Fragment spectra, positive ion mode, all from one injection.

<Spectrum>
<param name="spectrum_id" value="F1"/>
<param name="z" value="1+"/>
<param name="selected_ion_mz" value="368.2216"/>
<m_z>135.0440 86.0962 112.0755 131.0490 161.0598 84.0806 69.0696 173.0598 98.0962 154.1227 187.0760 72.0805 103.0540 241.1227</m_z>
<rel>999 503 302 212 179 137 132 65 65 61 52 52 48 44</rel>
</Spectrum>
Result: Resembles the [M+H]+ spectrum of Pipernonaline (O=C(C=CCCCCC=Cc1ccc2c(c1)OCO2)N1CCCCC1, m/z 342.2064); the precursor differs by +C2H2. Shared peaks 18, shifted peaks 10. So [M+H]+ of C23H29NO3. Reads as C2H2 more (two carbons and a double bond). Treat the relationship as a lead only. RT 12.6 min.

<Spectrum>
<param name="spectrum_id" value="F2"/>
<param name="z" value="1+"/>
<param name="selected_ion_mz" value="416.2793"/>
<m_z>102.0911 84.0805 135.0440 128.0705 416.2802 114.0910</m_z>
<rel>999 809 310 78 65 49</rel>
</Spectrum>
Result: Tentative composition C25H38NO4+. Estimated probability 0.82. RT 12.5 min.

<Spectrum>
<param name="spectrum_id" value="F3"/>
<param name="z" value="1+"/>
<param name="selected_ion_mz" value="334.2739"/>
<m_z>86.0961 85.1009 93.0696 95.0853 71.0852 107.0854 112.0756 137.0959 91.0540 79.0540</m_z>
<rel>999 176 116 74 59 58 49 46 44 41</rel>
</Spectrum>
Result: C21H36NO2+; most likely C21H35NO2 as [M+H]+. No structure assigned. Estimated probability 0.72. RT 12.6 min.

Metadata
Organism or sample type: Piper
MS platform: Orbitrap ID-X
Preparation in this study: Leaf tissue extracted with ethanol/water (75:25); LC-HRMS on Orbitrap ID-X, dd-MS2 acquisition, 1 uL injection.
Material: leaf
Method: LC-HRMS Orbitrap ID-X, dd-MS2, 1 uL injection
Extract: ethanol/water 75:25
Dataset: Piper Plants LC-HRMS Screening
Repository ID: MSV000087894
